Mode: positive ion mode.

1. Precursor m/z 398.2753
- FAINT (0-5%): 55.0545 / 57.0338 / 81.0698 / 83.0854 [C6H11+] / 87.0441 / 95.0854 / 99.0440 / 100.0756 / 107.0854 / 111.0804 / 115.0753 / 125.0961 / 132.0735 / 139.0753 / 209.1168 / 299.1620
- MODERATE (5-20%): 57.0701 [C4H9+] / 101.0597 [C5H9O2+] / 101.0961 [C6H13O+] / 103.0753 [C5H11O2+] / 117.0909 [C6H13O2+] / 175.1328 [C9H19O3+] / 189.1121 [C9H17O4+] / 199.0729 / 296.2218 [C17H30NO3+] / 381.2481 [C18H37O8+]
- INTENSE (20-100%): 59.0494 [C3H7O+] / 131.0702 [C6H11O3+]
What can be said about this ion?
C18H40NO8+; most likely C18H36O8 as [M+NH4]+. No structure assigned. Likely class: Organooxygen compounds. RT = 248 s.
Ranked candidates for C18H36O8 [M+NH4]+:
- CC(O)COC(C)COC(C)COC(C)COC(C)COC(C)C(=O)O (in silico) 0.20
- CC(O)COC(C)COC(C)COC(C)C(=O)OC(C)COC(C)CO 0.03
- none of these 0.77

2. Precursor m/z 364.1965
- MODERATE (5-20%): 55.0545 [C4H7+] / 59.0494 [C3H7O+] / 81.0699 [C6H9+] / 83.0855 [C6H11+] / 91.0542 [C7H7+] / 93.0698 [C7H9+] / 95.0854 [C7H11+] / 97.0648 [C6H9O+] / 97.1011 [C7H13+] / 99.0441 [C5H7O2+] / 107.0854 [C8H11+] / 111.0804 [C7H11O+] / 115.0752 [C6H11O2+] / 125.0959 [C8H13O+] / 129.0910 [C7H13O2+] / 143.1066 [C8H15O2+] / 167.0701 [C9H11O3+] / 183.1015 [C10H15O3+] / 202.1151 / 203.1274 [C10H19O4+] / 217.1431 [C11H21O4+] / 329.1588 [C16H25O7+] / 345.2291
- INTENSE (20-100%): 101.0597 [C5H9O2+] / 111.0439 [C6H7O2+] / 129.0545 [C6H9O3+] / 147.0651 [C6H11O4+] / 201.1120 [C10H17O4+]
Identity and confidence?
C16H30NO8+; most likely C16H26O8 as [M+NH4]+. No structure assigned. RT = 249 s.
Ranked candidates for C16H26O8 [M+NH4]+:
- 6-[4-(5-carboxypentanoyloxy)butoxy]-6-oxohexanoic acid, O=C(O)CCCCC(=O)OCCCCOC(=O)CCCCC(=O)O 0.15
- 6-[3-(5-carboxypentanoyloxy)butoxy]-6-oxohexanoic acid, CC(CCOC(=O)CCCCC(=O)O)OC(=O)CCCCC(=O)O 0.05
- none of these 0.80

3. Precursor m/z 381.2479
- FAINT (0-5%): 57.0338 [C3H5O+] / 85.0647 / 87.0439 / 95.0855 / 97.0647 / 99.0805 / 100.0756 / 111.0440 / 125.0960 / 129.0545 / 132.0737 / 143.1065 / 173.1166 / 175.1327 [C9H19O3+] / 189.1121 / 231.1590 / 278.2102 / 321.1662 / 323.2654 / 327.1797 / 338.1937 / 345.1917
- MODERATE (5-20%): 101.0597 [C5H9O2+] / 103.0753 [C5H11O2+] / 117.0909 [C6H13O2+]
- INTENSE (20-100%): 59.0494 [C3H7O+] / 115.0753 [C6H11O2+] / 131.0702 [C6H11O3+]
What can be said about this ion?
C18H37O8+; most likely C18H36O8 as [M+H]+. No structure assigned. Likely class: Organooxygen compounds. RT = 250 s.
Ranked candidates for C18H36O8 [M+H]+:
- CC(O)COC(C)COC(C)COC(C)COC(C)COC(C)C(=O)O (in silico) 0.18
- CC(O)COC(C)COC(C)COC(C)C(=O)OC(C)COC(C)CO 0.05
- CC(O)COC(C)COC(C)COC(C)COC(C)COCCC(=O)O 0.03
- none of these 0.74

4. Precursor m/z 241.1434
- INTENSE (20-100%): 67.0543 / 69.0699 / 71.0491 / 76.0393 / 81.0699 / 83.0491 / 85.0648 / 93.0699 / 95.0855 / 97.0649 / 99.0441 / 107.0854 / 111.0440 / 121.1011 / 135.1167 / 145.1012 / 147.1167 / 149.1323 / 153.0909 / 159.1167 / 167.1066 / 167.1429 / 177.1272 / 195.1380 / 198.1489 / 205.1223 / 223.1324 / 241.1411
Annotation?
Unknown. RT = 250 s

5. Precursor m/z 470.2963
- FAINT (0-5%): 70.0652 / 81.0699 / 83.0855 / 87.0440 / 95.0855 / 99.0441 / 101.0597 / 107.0854 / 111.0803 / 133.0860 [C6H13O3+] / 140.0682 / 189.1125 [C9H17O4+] / 225.0733 / 226.0769 / 227.0889 / 227.1260 / 245.1381 / 267.1193 / 347.2063 / 453.1966
- MODERATE (5-20%): 89.0597 [C4H9O2+] / 97.1012 [C7H13+] / 125.0960 [C8H13O+] / 216.1311 / 259.1539 / 303.1802 / 435.2594 [C21H39O9+]
- INTENSE (20-100%): 215.1277 [C11H19O4+]
Annotation?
C21H44NO10+; most likely C21H40O10 as [M+NH4]+. No structure assigned. RT = 251 s.
Ranked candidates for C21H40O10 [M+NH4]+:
- O=C(O)CCCCCCCC(=O)OCCOCCOCCOCCOCCOCCO (in silico) 0.19
- none of these 0.81

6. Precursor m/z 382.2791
- FAINT (0-5%): 60.0527 / 69.0699 / 81.0699 / 85.0647 / 87.0441 / 93.0698 / 95.0491 / 95.0855 / 99.0441 / 99.0804 / 100.0757 / 101.0596 [C5H9O2+] / 107.0855 / 111.0803 / 125.0959 / 173.1166 / 189.1113 / 231.1575 / 278.2097
- MODERATE (5-20%): 57.0338 [C3H5O+] / 97.0648 [C6H9O+] / 103.0753 [C5H11O2+] / 117.0909 [C6H13O2+] / 132.0736 / 175.1327 [C9H19O3+]
- INTENSE (20-100%): 59.0494 [C3H7O+] / 115.0753 [C6H11O2+] / 131.0702 [C6H11O3+]
Which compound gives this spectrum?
C18H40NO7+; most likely C18H36O7 as [M+NH4]+. No structure assigned. Likely class: Organooxygen compounds. RT = 252 s

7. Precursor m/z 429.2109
- MODERATE (5-20%): 55.0545 [C4H7+] / 67.0543 [C5H7+] / 81.0698 [C6H9+] / 83.0854 [C6H11+] / 93.0698 [C7H9+] / 95.0854 [C7H11+] / 97.0647 [C6H9O+] / 103.0753 [C5H11O2+] / 107.0855 [C8H11+] / 111.0804 [C7H11O+] / 121.0647 [C8H9O+] / 125.0597 [C7H9O2+] / 135.0804 [C9H11O+] / 153.0909 [C9H13O2+] / 154.1225 / 241.1067 [C12H17O5+] / 245.1381 [C12H21O5+] / 299.1485 [C15H23O6+] / 411.2015 [C21H31O8+]
- INTENSE (20-100%): 59.0494 [C3H7O+] / 97.1012 [C7H13+] / 125.0960 [C8H13O+] / 139.0753 [C8H11O2+] / 167.0701 [C9H11O3+] / 185.0808 [C9H13O4+] / 189.1120 [C9H17O4+] / 227.1275 [C12H19O4+] / 429.2108 [C21H33O9+ (precursor)]
What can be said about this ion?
Composition C21H33O9+; not identified further. RT = 253 s

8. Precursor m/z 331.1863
- MODERATE (5-20%): 69.0699 [C5H9+] / 81.0699 [C6H9+] / 83.0491 [C5H7O+] / 95.0855 [C7H11+] / 107.0855 [C8H11+] / 111.0804 [C7H11O+] / 121.1010 [C9H13+] / 149.0597 [C9H9O2+] / 167.0701 [C9H11O3+] / 167.1065 [C10H15O2+] / 185.1295
- INTENSE (20-100%): 55.0545 [C4H7+] / 61.0399 / 83.0855 [C6H11+] / 97.1012 [C7H13+] / 101.0597 [C5H9O2+] / 111.0440 [C6H7O2+] / 125.0960 [C8H13O+] / 128.0705 [C6H10NO2+] / 129.0546 [C6H9O3+] / 139.1117 [C9H15O+] / 142.1226 [C8H16NO+] / 143.1067 [C8H15O2+] / 147.0651 [C6H11O4+] / 209.1172 [C12H17O3+] / 270.1700 [C14H24NO4+] / 295.1925 / 313.1754 [C15H25N2O5+]
What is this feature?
Tentative composition C15H27N2O6+. RT = 253 s

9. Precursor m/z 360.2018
- MODERATE (5-20%): 97.0648 [C6H9O+] / 157.1222 [C9H17O2+] / 303.1821 / 329.1012 / 342.1913 [C17H28NO6+]
- INTENSE (20-100%): 55.0545 [C4H7+] / 69.0699 [C5H9+] / 76.0393 [C2H6NO2+] / 81.0699 [C6H9+] / 83.0491 [C5H7O+] / 83.0855 [C6H11+] / 91.0541 [C7H7+] / 93.0699 [C7H9+] / 95.0855 [C7H11+] / 100.0757 [C5H10NO+] / 101.0597 [C5H9O2+] / 111.0440 [C6H7O2+] / 111.0804 [C7H11O+] / 121.1012 [C9H13+] / 125.0960 [C8H13O+] / 129.0545 [C6H9O3+] / 139.1117 [C9H15O+] / 147.0653 [C6H11O4+] / 175.0968 [C8H15O4+] / 238.2164 [C15H28NO+] / 241.1795 [C14H25O3+] / 256.2268 / 257.2305
Identity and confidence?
C17H30NO7+; most likely C17H29NO7 as [M+H]+. No structure assigned. Likely class: Carboxylic acids and derivatives. RT = 254 s

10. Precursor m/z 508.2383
- FAINT (0-5%): 83.0491 [C5H7O+] / 87.0440 / 97.0648 [C6H9O+] / 123.0803 / 125.0960 / 133.0858 / 165.0909 [C10H13O2+] / 186.0842 / 200.1001
- MODERATE (5-20%): 69.0700 [C5H9+] / 89.0596 [C4H9O2+] / 101.0597 [C5H9O2+] / 125.0595 [C7H9O2+] / 129.0545 [C6H9O3+] / 147.0651 [C6H11O4+] / 161.0808 [C7H13O4+] / 309.1330 / 346.1577 / 473.1967
- INTENSE (20-100%): 111.0440 [C6H7O2+] / 143.0702 [C7H11O3+] / 185.0808 [C9H13O4+] / 199.0964 [C10H15O4+] / 203.0912 [C9H15O5+] / 217.1068 [C10H17O5+] / 327.1435 [C16H23O7+] / 331.1384 [C15H23O8+] / 345.1540 [C16H25O8+]
Identity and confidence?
C22H38NO12+; most likely C22H34O12 as [M+NH4]+. No structure assigned. RT = 255 s

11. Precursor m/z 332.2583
- FAINT (0-5%): 67.0543 [C5H7+] / 69.0700 [C5H9+] / 83.0855 [C6H11+] / 111.0804 [C7H11O+] / 147.0651 / 167.0702 / 297.1701
- MODERATE (5-20%): 81.0698 [C6H9+] / 85.0647 [C5H9O+] / 95.0855 [C7H11+] / 101.0597 [C5H9O2+] / 109.1011 [C8H13+] / 111.0440 [C6H7O2+] / 116.0706 [C5H10NO2+] / 123.1167 [C9H15+] / 129.0545 / 133.1011 [C10H13+] / 137.0597 [C8H9O2+] / 141.0909 [C8H13O2+] / 149.0597 [C9H9O2+] / 151.1117 [C10H15O+] / 169.1222 [C10H17O2+] / 179.1429 [C12H19O+] / 240.1955 [C14H26NO2+]
- INTENSE (20-100%): 91.0542 [C7H7+] / 97.0648 [C6H9O+] / 197.1535 [C12H21O2+] / 332.2579 [C21H34NO2+ (precursor)]
What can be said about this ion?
Composition C21H34NO2+; not identified further. RT = 256 s

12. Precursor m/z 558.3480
- FAINT (0-5%): 71.0492 / 73.0284 / 83.0854 / 87.0440 [C4H7O2+] / 97.1011 [C7H13+] / 99.0439 / 103.0389 / 107.0854 / 128.0705 / 153.0912 / 177.1122 [C8H17O4+] / 189.1121 / 197.1169 / 241.1428 / 391.2324 / 435.2592 / 524.3148 / 541.3259 / 558.3413 [C25H52NO12+ (precursor)]
- MODERATE (5-20%): 125.0960 [C8H13O+] / 133.0858 [C6H13O3+] / 216.1310 / 259.1537 [C13H23O5+] / 303.1800 [C15H27O6+] / 347.2059 / 523.3112 [C25H47O11+]
- INTENSE (20-100%): 89.0596 [C4H9O2+] / 215.1277 [C11H19O4+]
Best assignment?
C25H52NO12+; most likely C25H48O12 as [M+NH4]+. No structure assigned. RT = 257 s.
Ranked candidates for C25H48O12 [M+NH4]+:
- O=C(O)CCCCCCCC(=O)OCCOCCOCCOCCOCCOCCOCCOCCO (in silico) 0.13
- O=C(CCCCCCCC(=O)OCCOCCOCCOCCO)OCCOCCOCCOCCO (in silico) 0.09
- none of these 0.78

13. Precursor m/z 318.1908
- MODERATE (5-20%): 69.0700 [C5H9+] / 71.0492 [C4H7O+] / 81.0699 [C6H9+] / 83.0855 [C6H11+] / 93.0698 [C7H9+] / 95.0491 [C6H7O+] / 99.0440 [C5H7O2+] / 101.0597 [C5H9O2+] / 109.1012 [C8H13+] / 111.0804 [C7H11O+] / 127.0753 [C7H11O2+] / 129.0545 [C6H9O3+] / 137.0598 [C8H9O2+] / 139.0753 [C8H11O2+] / 147.0652 [C6H11O4+] / 155.0711 [C8H11O3+] / 173.0812 [C8H13O4+] / 226.1800 [C13H24NO2+] / 283.1535 [C15H23O5+] / 302.1678
- INTENSE (20-100%): 95.0855 [C7H11+] / 111.0440 [C6H7O2+] / 119.0855 [C9H11+] / 137.0960 [C9H13O+] / 155.1065 [C9H15O2+] / 173.1172 [C9H17O3+] / 265.1432 [C15H21O4+] / 301.1641 [C15H25O6+]
Identity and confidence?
C15H28NO6+; most likely C15H24O6 as [M+NH4]+. No structure assigned. RT = 258 s

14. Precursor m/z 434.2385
- MODERATE (5-20%): 81.0699 [C6H9+] / 83.0855 [C6H11+] / 95.0855 [C7H11+] / 99.0440 [C5H7O2+] / 111.0804 [C7H11O+] / 125.0960 [C8H13O+] / 137.0597 [C8H9O2+] / 141.0911 [C8H13O2+] / 151.0754 [C9H11O2+] / 157.0858 [C8H13O3+] / 167.0701 [C9H11O3+] / 173.0813 [C8H13O4+] / 181.0495 [C9H9O4+] / 187.0963 [C9H15O4+] / 189.1122 [C9H17O4+] / 201.1120 [C10H17O4+] / 214.1152 / 229.1069 [C11H17O5+] / 243.1221 [C12H19O5+] / 245.1380 [C12H21O5+] / 400.2039 / 417.2236
- INTENSE (20-100%): 123.0803 [C8H11O+] / 175.0966 [C8H15O4+] / 213.1119 [C11H17O4+] / 227.1275 [C12H19O4+] / 231.1223 [C11H19O5+] / 399.2006 [C20H31O8+]
What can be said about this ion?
C20H36NO9+; most likely C20H32O9 as [M+NH4]+. No structure assigned. RT = 259 s

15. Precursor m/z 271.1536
- FAINT (0-5%): 69.0336 / 85.0648 [C5H9O+] / 100.0756 / 109.1012 [C8H13+] / 165.0698
- MODERATE (5-20%): 67.0543 [C5H7+] / 69.0699 [C5H9+] / 81.0699 [C6H9+] / 83.0491 [C5H7O+] / 83.0855 [C6H11+] / 95.0855 [C7H11+] / 107.0854 [C8H11+] / 143.1066 [C8H15O2+] / 147.0651 [C6H11O4+] / 154.1225 / 183.0803 [C13H11O+] / 210.1852 / 211.0754 / 226.1800 / 228.1956 / 253.1428 [C14H21O4+] / 254.1745
- INTENSE (20-100%): 55.0545 [C4H7+] / 97.1012 [C7H13+] / 101.0597 [C5H9O2+] / 111.0440 [C6H7O2+] / 125.0960 [C8H13O+] / 129.0545 [C6H9O3+]
Identity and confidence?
Composition C14H23O5+; not identified further. RT = 263 s

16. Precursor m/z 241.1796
- INTENSE (20-100%): 55.0545 [C4H7+] / 57.0701 [C4H9+] / 67.0543 [C5H7+] / 69.0699 [C5H9+] / 71.0492 [C4H7O+] / 81.0699 [C6H9+] / 83.0854 [C6H11+] / 85.0647 [C5H9O+] / 93.0698 [C7H9+] / 95.0854 [C7H11+] / 97.0648 [C6H9O+] / 97.1011 [C7H13+] / 99.0440 [C5H7O2+] / 107.0854 [C8H11+] / 109.1011 [C8H13+] / 111.0803 [C7H11O+] / 121.1011 [C9H13+] / 125.0960 [C8H13O+] / 135.1167 [C10H15+] / 139.1116 [C9H15O+] / 177.1637 / 187.1479 / 195.1370 / 203.1276 / 205.1584 [C14H21O+] / 223.1329 / 223.1687 [C14H23O2+] / 241.1779 [C14H25O3+ (precursor)]
Best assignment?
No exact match. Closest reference: FA 14:1 ([M+H]+ 227.2006), shifted by +13.9793 (+O -H2). Formula C14H24O3, [M+H]+. The scaffold is a hypothesis. RT = 264 s

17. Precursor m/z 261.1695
- FAINT (0-5%): 93.0698 [C7H9+] / 97.1012 / 105.0698 [C8H9+] / 107.0854 [C8H11+] / 109.1011 / 123.0803 / 133.1013 [C10H13+] / 145.1011 / 159.1167 / 175.1117 / 201.1276
- MODERATE (5-20%): 55.0545 [C4H7+] / 57.0702 [C4H9+] / 67.0544 [C5H7+] / 81.0699 [C6H9+] / 95.0855 [C7H11+] / 111.0804 [C7H11O+] / 119.0338 [C4H7O4+] / 119.0855 [C9H11+] / 125.1325 [C9H17+] / 143.1430 [C9H19O+] / 147.1166 [C11H15+] / 157.1010 [C12H13+] / 161.1533 [C9H21O2+] / 243.1551
- INTENSE (20-100%): 69.0699 [C5H9+] / 83.0855 [C6H11+] / 101.0233 [C4H5O3+]
Best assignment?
C13H25O5+; most likely C13H24O5 as [M+H]+. No structure assigned. RT = 265 s.
Ranked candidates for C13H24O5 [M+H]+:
- O=C(O)CCC(=O)OCCCCCCCCCO (in silico) 0.21
- 4-(5-hydroxynonoxy)-4-oxobutanoic acid, CCCCC(O)CCCCOC(=O)CCC(=O)O 0.05
- none of these 0.74

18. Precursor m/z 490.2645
- MODERATE (5-20%): 69.0699 [C5H9+] / 81.0699 [C6H9+] / 83.0855 [C6H11+] / 87.0439 [C4H7O2+] / 95.0854 [C7H11+] / 107.0854 [C8H11+] / 111.0440 [C6H7O2+] / 111.0804 [C7H11O+] / 143.0703 [C7H11O3+] / 153.0907 [C9H13O2+] / 171.1016 [C9H15O3+] / 213.1116 [C11H17O4+] / 271.1905 [C15H27O4+] / 302.1601 [C14H24NO6+] / 373.1850 [C18H29O8+] / 473.2549
- INTENSE (20-100%): 97.1011 [C7H13+] / 125.0961 [C8H13O+] / 182.1175 [C10H16NO2+] / 189.1121 [C9H17O4+] / 200.1280 [C10H18NO3+] / 227.1275 [C12H19O4+] / 228.1227 [C11H18NO4+] / 245.1381 [C12H21O5+] / 284.1492 [C14H22NO5+] / 359.1695 [C17H27O8+] / 472.2524 [C23H38NO9+] / 490.2679 [C23H40NO10+ (precursor)]
What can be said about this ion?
Composition C23H40NO10+; not identified further. Likely class: Carboxylic acids and derivatives. RT = 266 s

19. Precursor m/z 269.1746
- MODERATE (5-20%): 83.0854 [C6H11+] / 111.0803 [C7H11O+] / 119.0855 [C9H11+] / 123.0804 [C8H11O+] / 123.1167 [C9H15+] / 131.0855 [C10H11+] / 135.0804 [C9H11O+] / 135.1167 [C10H15+] / 149.0960 [C10H13O+] / 167.1431 / 187.1480 [C14H19+] / 205.1588 / 215.1433 [C15H19O+] / 251.2001
- INTENSE (20-100%): 67.0543 [C5H7+] / 69.0699 [C5H9+] / 81.0699 [C6H9+] / 93.0698 [C7H9+] / 95.0854 [C7H11+] / 97.0648 [C6H9O+] / 107.0855 [C8H11+] / 109.1012 [C8H13+] / 121.1011 [C9H13+] / 149.1323 [C11H17+] / 231.1589 / 233.1534 [C15H21O2+] / 251.1637 [C15H23O3+] / 269.1744 [C15H25O4+ (precursor)]
Identity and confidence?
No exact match. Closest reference: FA 18:2;O3 ([M+H-H2O]+ 311.2217), shifted by -42.0470 (-C3H6). Ion formula C15H25O4+. The scaffold is a hypothesis. RT = 269 s

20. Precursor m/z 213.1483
- MODERATE (5-20%): 79.0542 [C6H7+] / 85.0647 [C5H9O+] / 88.0756 / 153.0908 [C9H13O2+] / 153.1271 [C10H17O+] / 159.1168 [C12H15+] / 177.1272 [C12H17O+]
- INTENSE (20-100%): 55.0545 [C4H7+] / 67.0543 [C5H7+] / 69.0699 [C5H9+] / 71.0492 [C4H7O+] / 81.0699 [C6H9+] / 83.0854 [C6H11+] / 85.0283 [C4H5O2+] / 93.0698 [C7H9+] / 95.0855 [C7H11+] / 97.0648 [C6H9O+] / 97.1011 [C7H13+] / 107.0855 [C8H11+] / 109.1011 [C8H13+] / 111.0804 [C7H11O+] / 125.0960 [C8H13O+] / 135.1167 [C10H15+] / 149.1324 [C11H17+] / 157.0859 [C8H13O3+] / 175.0964 / 195.1380 [C12H19O2+] / 213.1461 [C12H21O3+ (precursor)]
Identity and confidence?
Composition C12H21O3+; not identified further. RT = 277 s

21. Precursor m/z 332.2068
- INTENSE (20-100%): 61.0399 / 67.0543 [C5H7+] / 69.0699 [C5H9+] / 71.0492 [C4H7O+] / 81.0699 [C6H9+] / 83.0855 [C6H11+] / 91.0541 [C7H7+] / 95.0855 [C7H11+] / 99.0441 [C5H7O2+] / 101.0597 [C5H9O2+] / 107.0854 [C8H11+] / 109.0648 [C7H9O+] / 109.1011 [C8H13+] / 111.0441 [C6H7O2+] / 123.0803 [C8H11O+] / 125.0962 [C8H13O+] / 127.0753 [C7H11O2+] / 128.0705 [C6H10NO2+] / 129.0546 [C6H9O3+] / 135.1167 [C10H15+] / 137.0596 [C8H9O2+] / 141.0909 [C8H13O2+] / 147.0651 [C6H11O4+] / 149.0596 [C9H9O2+] / 167.0702 [C9H11O3+] / 197.1534 [C12H21O2+] / 240.1956 [C14H26NO2+] / 315.1796 [C16H27O6+]
Annotation?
Tentative composition C16H30NO6+. RT = 278 s

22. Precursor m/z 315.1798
- MODERATE (5-20%): 81.0698 [C6H9+] / 83.0854 [C6H11+] / 91.0541 [C7H7+] / 93.0698 [C7H9+] / 97.1011 [C7H13+] / 101.0596 [C5H9O2+] / 105.0698 [C8H9+] / 107.0854 [C8H11+] / 127.0752 [C7H11O2+] / 128.0704 / 129.0545 [C6H9O3+] / 137.0596 [C8H9O2+] / 173.0807 [C8H13O4+] / 184.1694 / 189.1120 [C9H17O4+] / 297.1699 [C16H25O5+]
- INTENSE (20-100%): 71.0491 [C4H7O+] / 85.0647 [C5H9O+] / 109.1011 [C8H13+] / 111.0440 [C6H7O2+] / 125.0960 [C8H13O+] / 133.1011 [C10H13+] / 149.0596 [C9H9O2+] / 151.1116 [C10H15O+] / 169.1221 [C10H17O2+] / 187.1327 [C10H19O3+] / 279.1590 [C16H23O4+] / 315.1818 [C16H27O6+ (precursor)]
What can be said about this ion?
Tentative composition C16H27O6+. May be an in-source fragment of scan 21. RT = 280 s

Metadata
Source given for the study: built environment
MS platform: Q Exactive
Preparation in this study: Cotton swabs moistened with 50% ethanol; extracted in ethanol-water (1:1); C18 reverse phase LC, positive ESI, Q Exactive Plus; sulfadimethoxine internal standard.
Setting: office building
Surface location: stair_handrail
Method: C18 positive ESI Q Exactive Plus
Extract: 50% ethanol
Material: metal surface swab
Study: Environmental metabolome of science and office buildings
